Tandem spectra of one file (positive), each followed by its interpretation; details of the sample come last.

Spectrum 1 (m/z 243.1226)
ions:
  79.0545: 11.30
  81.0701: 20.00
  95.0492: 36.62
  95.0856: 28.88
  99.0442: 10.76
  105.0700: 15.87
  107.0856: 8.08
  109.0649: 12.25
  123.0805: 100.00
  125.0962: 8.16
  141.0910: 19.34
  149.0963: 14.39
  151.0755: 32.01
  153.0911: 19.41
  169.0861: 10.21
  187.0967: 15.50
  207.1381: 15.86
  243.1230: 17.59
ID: Composition C12H19O5+; not identified further. Retention 121 s.
Annotated peaks: 79.0545: C6H7+; 81.0701: C6H9+; 95.0492: C6H7O+; 95.0856: C7H11+; 99.0442: C5H7O2+; 105.0700: C8H9+; 107.0856: C8H11+; 109.0649: C7H9O+; 141.0910: C8H13O2+; 149.0963: C10H13O+; 151.0755: C9H11O2+; 153.0911: C9H13O2+; 169.0861: C9H13O3+; 187.0967: C9H15O4+; 243.1230: C12H19O5+ precursor

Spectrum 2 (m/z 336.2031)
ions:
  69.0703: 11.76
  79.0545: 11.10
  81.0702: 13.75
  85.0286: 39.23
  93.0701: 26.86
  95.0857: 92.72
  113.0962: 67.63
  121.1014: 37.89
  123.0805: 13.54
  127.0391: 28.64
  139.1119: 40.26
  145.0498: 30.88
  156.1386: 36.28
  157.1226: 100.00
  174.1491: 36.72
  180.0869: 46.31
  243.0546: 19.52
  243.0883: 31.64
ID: Composition C15H30NO7+; not identified further. Retention 123 s.
Annotated peaks: 69.0703: C5H9+; 79.0545: C6H7+; 81.0702: C6H9+; 85.0286: C4H5O2+; 93.0701: C7H9+; 95.0857: C7H11+; 113.0962: C7H13O+; 127.0391: C6H7O3+; 139.1119: C9H15O+; 145.0498: C6H9O4+; 156.1386: C9H18NO+; 157.1226: C9H17O2+; 174.1491: C9H20NO2+; 180.0869: C6H14NO5+

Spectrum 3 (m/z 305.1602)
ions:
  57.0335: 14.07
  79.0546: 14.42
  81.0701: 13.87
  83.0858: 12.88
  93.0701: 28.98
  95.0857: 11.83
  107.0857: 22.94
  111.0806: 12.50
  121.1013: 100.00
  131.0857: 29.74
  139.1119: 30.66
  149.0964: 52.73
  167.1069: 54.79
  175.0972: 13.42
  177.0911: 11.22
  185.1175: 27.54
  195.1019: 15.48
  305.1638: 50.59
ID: No annotation. Retention 131 s.

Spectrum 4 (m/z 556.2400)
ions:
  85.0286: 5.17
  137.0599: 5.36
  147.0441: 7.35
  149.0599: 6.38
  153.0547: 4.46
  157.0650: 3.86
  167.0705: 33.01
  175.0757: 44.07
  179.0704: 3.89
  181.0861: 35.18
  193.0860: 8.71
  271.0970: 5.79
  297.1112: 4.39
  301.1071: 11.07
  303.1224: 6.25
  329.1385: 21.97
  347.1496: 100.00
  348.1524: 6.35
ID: C26H38NO12+; most likely C26H34O12 as [M+NH4]+. No structure assigned. Class: 2-arylbenzofuran flavonoids. Retention 122 s.
Annotated peaks: 85.0286: C4H5O2+; 137.0599: C8H9O2+; 147.0441: C9H7O2+; 149.0599: C9H9O2+; 153.0547: C8H9O3+; 167.0705: C9H11O3+; 175.0757: C11H11O2+; 181.0861: C10H13O3+; 193.0860: C11H13O3+; 271.0970: C16H15O4+; 297.1112: C18H17O4+; 301.1071: C17H17O5+; 303.1224: C17H19O5+; 329.1385: C19H21O5+; 347.1496: C19H23O6+

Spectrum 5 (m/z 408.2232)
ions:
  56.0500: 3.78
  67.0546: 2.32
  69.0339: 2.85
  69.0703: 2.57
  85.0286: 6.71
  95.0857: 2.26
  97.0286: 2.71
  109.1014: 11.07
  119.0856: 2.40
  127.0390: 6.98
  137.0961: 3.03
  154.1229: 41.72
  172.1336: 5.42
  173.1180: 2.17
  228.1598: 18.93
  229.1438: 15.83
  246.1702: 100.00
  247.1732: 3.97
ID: Composition C18H34NO9+; not identified further. Retention 130 s.
Annotated peaks: 85.0286: C4H5O2+; 109.1014: C8H13+; 127.0390: C6H7O3+; 154.1229: C9H16NO+; 172.1336: C9H18NO2+; 228.1598: C12H22NO3+; 229.1438: C12H21O4+; 246.1702: C12H24NO4+

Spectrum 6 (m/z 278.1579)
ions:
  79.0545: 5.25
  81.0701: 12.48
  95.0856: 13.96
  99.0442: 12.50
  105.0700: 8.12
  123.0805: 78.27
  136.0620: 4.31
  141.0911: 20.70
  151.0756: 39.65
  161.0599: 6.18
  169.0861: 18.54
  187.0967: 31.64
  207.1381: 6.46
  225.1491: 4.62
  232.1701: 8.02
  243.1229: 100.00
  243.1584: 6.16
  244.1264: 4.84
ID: C12H24NO6+; most likely C12H20O6 as [M+NH4]+. No structure assigned. Retention 118 s.
Annotated peaks: 79.0545: C6H7+; 81.0701: C6H9+; 95.0856: C7H11+; 99.0442: C5H7O2+; 105.0700: C8H9+; 141.0911: C8H13O2+; 151.0756: C9H11O2+; 161.0599: C10H9O2+; 169.0861: C9H13O3+; 187.0967: C9H15O4+; 243.1229: C12H19O5+

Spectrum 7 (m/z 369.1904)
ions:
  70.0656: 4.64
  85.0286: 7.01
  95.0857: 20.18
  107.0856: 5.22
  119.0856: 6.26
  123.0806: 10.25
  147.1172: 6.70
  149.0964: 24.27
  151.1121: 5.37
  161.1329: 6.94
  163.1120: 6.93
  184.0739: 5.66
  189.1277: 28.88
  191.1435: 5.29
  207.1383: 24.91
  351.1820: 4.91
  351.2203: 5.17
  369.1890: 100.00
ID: Formula only (level 4): ion C19H29O7+; adduct uncertain. Retention 119 s.
Annotated peaks: 85.0286: C4H5O2+; 95.0857: C7H11+; 107.0856: C8H11+; 119.0856: C9H11+; 147.1172: C11H15+; 149.0964: C10H13O+; 151.1121: C10H15O+; 161.1329: C12H17+; 163.1120: C11H15O+; 184.0739: C9H12O4+•; 189.1277: C13H17O+; 191.1435: C13H19O+; 207.1383: C13H19O2+; 351.1820: C19H27O6+; 369.1890: C19H29O7+ precursor

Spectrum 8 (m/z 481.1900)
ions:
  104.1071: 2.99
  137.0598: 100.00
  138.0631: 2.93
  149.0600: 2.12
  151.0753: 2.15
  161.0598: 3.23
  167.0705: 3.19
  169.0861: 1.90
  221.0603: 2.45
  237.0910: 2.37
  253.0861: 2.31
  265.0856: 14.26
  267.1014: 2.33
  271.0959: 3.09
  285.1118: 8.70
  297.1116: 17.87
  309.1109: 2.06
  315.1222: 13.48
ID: Unassigned. Retention 132 s.

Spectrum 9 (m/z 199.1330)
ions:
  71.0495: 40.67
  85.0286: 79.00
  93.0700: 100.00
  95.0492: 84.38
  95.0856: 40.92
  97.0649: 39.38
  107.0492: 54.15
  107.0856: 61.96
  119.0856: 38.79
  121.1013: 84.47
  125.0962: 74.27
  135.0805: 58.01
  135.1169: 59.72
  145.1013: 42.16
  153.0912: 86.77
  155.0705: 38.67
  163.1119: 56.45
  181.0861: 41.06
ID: Composition C11H19O3+; not identified further. Retention 131 s.
Annotated peaks: 71.0495: C4H7O+; 85.0286: C4H5O2+; 93.0700: C7H9+; 95.0492: C6H7O+; 95.0856: C7H11+; 97.0649: C6H9O+; 107.0492: C7H7O+; 107.0856: C8H11+; 119.0856: C9H11+; 135.0805: C9H11O+; 145.1013: C11H13+; 153.0912: C9H13O2+; 155.0705: C8H11O3+; 163.1119: C11H15O+

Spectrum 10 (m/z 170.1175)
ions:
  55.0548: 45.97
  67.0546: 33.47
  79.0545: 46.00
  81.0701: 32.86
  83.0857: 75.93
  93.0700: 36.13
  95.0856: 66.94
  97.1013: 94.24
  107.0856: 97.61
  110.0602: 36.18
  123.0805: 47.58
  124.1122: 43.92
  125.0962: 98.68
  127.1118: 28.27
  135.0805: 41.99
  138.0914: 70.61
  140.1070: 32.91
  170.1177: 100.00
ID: Composition C9H16NO2+; not identified further. Retention 128 s.
Annotated peaks: 55.0548: C4H7+; 67.0546: C5H7+; 79.0545: C6H7+; 81.0701: C6H9+; 83.0857: C6H11+; 93.0700: C7H9+; 95.0856: C7H11+; 97.1013: C7H13+; 107.0856: C8H11+; 110.0602: C6H8NO+; 124.1122: C8H14N+; 127.1118: C8H15O+; 135.0805: C9H11O+; 138.0914: C8H12NO+; 140.1070: C8H14NO+; 170.1177: C9H16NO2+ precursor

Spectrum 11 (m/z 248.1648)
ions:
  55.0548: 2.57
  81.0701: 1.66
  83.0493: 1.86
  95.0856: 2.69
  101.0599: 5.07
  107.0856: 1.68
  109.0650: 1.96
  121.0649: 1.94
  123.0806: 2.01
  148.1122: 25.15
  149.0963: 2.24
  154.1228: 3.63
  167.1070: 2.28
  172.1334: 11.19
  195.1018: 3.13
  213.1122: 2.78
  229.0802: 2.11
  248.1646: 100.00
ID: Composition C15H22NO2+; not identified further. Retention 120 s.
Annotated peaks: 55.0548: C4H7+; 81.0701: C6H9+; 83.0493: C5H7O+; 95.0856: C7H11+; 101.0599: C5H9O2+; 107.0856: C8H11+; 109.0650: C7H9O+; 121.0649: C8H9O+; 148.1122: C10H14N+; 149.0963: C10H13O+; 154.1228: C9H16NO+; 167.1070: C10H15O2+; 172.1334: C9H18NO2+; 248.1646: C15H22NO2+ precursor

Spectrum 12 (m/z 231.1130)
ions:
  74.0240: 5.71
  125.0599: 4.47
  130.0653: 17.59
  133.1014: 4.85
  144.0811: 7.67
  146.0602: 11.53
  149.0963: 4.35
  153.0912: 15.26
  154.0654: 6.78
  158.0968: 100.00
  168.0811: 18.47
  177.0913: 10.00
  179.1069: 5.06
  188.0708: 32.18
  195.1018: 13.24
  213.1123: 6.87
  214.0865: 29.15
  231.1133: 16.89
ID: Tentative: Tetrahydroharman-3-carboxylic acid (C13H14N2O2, [M+H]+), CC1NC(C(=O)O)Cc2c1[nH]c1ccccc21, or a close isomer. Class: Alkaloids and derivatives > Harmala alkaloids. Retention 120 s.
Annotated peaks: 74.0240: C2H4NO2+; 130.0653: C9H8N+; 144.0811: C10H10N+; 146.0602: C9H8NO+; 154.0654: C11H8N+; 158.0968: C11H12N+; 168.0811: C12H10N+; 188.0708: C11H10NO2+; 214.0865: C13H12NO2+; 231.1133: C13H15N2O2+ precursor

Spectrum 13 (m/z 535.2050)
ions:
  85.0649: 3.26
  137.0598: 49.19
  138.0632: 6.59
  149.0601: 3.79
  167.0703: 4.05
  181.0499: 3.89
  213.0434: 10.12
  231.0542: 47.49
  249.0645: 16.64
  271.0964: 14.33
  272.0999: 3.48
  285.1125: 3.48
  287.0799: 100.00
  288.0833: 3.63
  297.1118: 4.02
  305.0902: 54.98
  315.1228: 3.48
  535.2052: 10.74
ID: Not annotated. Retention 135 s.

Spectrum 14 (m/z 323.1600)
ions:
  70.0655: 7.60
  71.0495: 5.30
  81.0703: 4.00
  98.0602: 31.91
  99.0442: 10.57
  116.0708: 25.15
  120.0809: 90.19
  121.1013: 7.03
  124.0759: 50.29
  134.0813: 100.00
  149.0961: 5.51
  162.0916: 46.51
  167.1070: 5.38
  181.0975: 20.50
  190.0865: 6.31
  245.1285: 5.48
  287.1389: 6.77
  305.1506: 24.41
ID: Best ion formula, uncertain: C16H23N2O5+. Retention 122 s.
Annotated peaks: 70.0655: C4H8N+; 71.0495: C4H7O+; 81.0703: C6H9+; 98.0602: C5H8NO+; 99.0442: C5H7O2+; 116.0708: C5H10NO2+; 120.0809: C8H10N+; 124.0759: C7H10NO+; 134.0813: C5H12NO3+; 149.0961: C10H13O+; 162.0916: C10H12NO+; 167.1070: C10H15O2+; 181.0975: C9H13N2O2+; 190.0865: C11H12NO2+; 245.1285: C14H17N2O2+; 287.1389: C16H19N2O3+; 305.1506: C16H21N2O4+

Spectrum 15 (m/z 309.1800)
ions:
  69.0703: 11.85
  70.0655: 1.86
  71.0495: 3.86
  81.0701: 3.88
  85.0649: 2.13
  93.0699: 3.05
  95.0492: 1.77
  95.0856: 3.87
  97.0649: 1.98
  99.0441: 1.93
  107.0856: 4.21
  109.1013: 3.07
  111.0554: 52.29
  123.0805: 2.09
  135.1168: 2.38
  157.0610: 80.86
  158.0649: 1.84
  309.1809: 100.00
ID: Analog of FA 10:1 amide of histidine; mass difference +0.9840, +O -HN. (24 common, 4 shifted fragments) That gives C16H24N2O4 ([M+H]+). Treat the relationship as a lead only. Retention 131 s.
Annotated peaks: 69.0703: C5H9+; 70.0655: C4H8N+; 71.0495: C4H7O+; 81.0701: C6H9+; 85.0649: C5H9O+; 93.0699: C7H9+; 95.0492: C6H7O+; 95.0856: C7H11+; 97.0649: C6H9O+; 99.0441: C5H7O2+; 107.0856: C8H11+; 109.1013: C8H13+; 111.0554: C5H7N2O+; 157.0610: C6H9N2O3+; 309.1809: C16H25N2O4+ precursor

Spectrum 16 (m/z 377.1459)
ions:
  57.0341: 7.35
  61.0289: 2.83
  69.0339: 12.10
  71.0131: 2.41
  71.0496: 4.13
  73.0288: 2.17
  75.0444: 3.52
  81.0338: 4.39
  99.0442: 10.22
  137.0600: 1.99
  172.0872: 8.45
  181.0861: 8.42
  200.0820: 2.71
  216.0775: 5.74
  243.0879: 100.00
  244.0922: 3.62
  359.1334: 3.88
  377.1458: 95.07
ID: Neutral formula C17H20N4O6 ([M+H]+); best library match Riboflavin, SMILES Cc1cc2nc3c(O)nc(=O)nc-3n(CC(O)C(O)C(O)CO)c2cc1C. Retention 122 s.
Annotated peaks: 57.0341: C3H5O+; 61.0289: C2H5O2+; 69.0339: C4H5O+; 71.0131: C3H3O2+; 71.0496: C4H7O+; 73.0288: C3H5O2+; 75.0444: C3H7O2+; 81.0338: C5H5O+; 99.0442: C5H7O2+; 172.0872: C10H10N3+; 200.0820: C11H10N3O+; 216.0775: C11H10N3O2+; 359.1334: C17H19N4O5+; 377.1458: C17H21N4O6+ precursor

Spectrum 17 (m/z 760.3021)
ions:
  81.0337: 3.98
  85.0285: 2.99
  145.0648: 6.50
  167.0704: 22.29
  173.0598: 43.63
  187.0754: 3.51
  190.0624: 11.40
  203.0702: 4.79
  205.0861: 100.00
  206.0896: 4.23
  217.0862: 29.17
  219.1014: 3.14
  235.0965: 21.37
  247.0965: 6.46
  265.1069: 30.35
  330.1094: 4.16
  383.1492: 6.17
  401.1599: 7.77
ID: Neutral formula C34H46O18 ([M+NH4]+); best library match Eleutheroside E, SMILES COc1cc(C2OCC3C(c4cc(OC)c(OC5OC(CO)C(O)C(O)C5O)c(OC)c4)OCC23)cc(OC)c1OC1OC(CO)C(O)C(O)C1O. Stereochemistry is not determined. (Lignan glycosides). Retention 137 s.
Annotated peaks: 81.0337: C5H5O+; 85.0285: C4H5O2+; 145.0648: C10H9O+; 167.0704: C9H11O3+; 173.0598: C11H9O2+; 187.0754: C12H11O2+; 190.0624: C11H10O3+•; 203.0702: C12H11O3+; 205.0861: C12H13O3+; 217.0862: C13H13O3+; 219.1014: C13H15O3+; 235.0965: C13H15O4+; 247.0965: C14H15O4+; 265.1069: C14H17O5+; 383.1492: C22H23O6+; 401.1599: C22H25O7+

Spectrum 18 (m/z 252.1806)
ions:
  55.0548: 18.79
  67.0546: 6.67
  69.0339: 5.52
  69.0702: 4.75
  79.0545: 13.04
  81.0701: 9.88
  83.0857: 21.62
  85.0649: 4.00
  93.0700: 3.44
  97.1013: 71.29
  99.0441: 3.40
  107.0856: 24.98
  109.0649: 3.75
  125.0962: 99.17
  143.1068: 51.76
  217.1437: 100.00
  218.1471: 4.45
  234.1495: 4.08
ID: C11H26NO5+; most likely C11H22O5 as [M+NH4]+. No structure assigned. Retention 136 s.
Annotated peaks: 55.0548: C4H7+; 67.0546: C5H7+; 69.0339: C4H5O+; 69.0702: C5H9+; 79.0545: C6H7+; 81.0701: C6H9+; 83.0857: C6H11+; 85.0649: C5H9O+; 97.1013: C7H13+; 107.0856: C8H11+; 143.1068: C8H15O2+; 217.1437: C11H21O4+

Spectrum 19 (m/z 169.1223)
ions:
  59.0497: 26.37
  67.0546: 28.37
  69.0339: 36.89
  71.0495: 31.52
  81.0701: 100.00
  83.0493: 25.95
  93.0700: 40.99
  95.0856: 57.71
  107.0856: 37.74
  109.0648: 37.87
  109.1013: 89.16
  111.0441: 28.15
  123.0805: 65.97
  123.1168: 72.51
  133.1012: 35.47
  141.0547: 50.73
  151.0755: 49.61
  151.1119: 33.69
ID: Composition C10H17O2+; not identified further. Retention 133 s.
Annotated peaks: 59.0497: C3H7O+; 67.0546: C5H7+; 69.0339: C4H5O+; 71.0495: C4H7O+; 81.0701: C6H9+; 83.0493: C5H7O+; 93.0700: C7H9+; 95.0856: C7H11+; 107.0856: C8H11+; 109.0648: C7H9O+; 109.1013: C8H13+; 111.0441: C6H7O2+; 123.1168: C9H15+; 151.1119: C10H15O+

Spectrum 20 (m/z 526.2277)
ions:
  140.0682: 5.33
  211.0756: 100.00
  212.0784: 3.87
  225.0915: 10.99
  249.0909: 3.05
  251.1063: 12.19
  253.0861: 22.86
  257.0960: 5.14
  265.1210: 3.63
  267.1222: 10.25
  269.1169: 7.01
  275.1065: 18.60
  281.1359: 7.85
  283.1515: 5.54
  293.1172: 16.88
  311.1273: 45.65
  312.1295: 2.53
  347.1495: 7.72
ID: C25H36NO11+; most likely C25H32O11 as [M+NH4]+. No structure assigned. Class: Diarylheptanoids. Retention 116 s.
Annotated peaks: 211.0756: C14H11O2+; 225.0915: C15H13O2+; 251.1063: C17H15O2+; 253.0861: C16H13O3+; 257.0960: C19H13O+; 267.1222: C14H19O5+; 269.1169: C17H17O3+; 275.1065: C19H15O2+; 347.1495: C19H23O6+

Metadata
Organism or sample type: Homo sapiens
Acquired on: Q Exactive
Study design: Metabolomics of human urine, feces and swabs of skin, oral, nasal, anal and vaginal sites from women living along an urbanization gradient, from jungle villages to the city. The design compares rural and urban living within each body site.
Extract: ethanol-water (9:1)
Method: C18 positive ESI, Q Exactive
Clinical group: healthy
Material: feces
Project: Amerindians UrbanizationGradient
Accession: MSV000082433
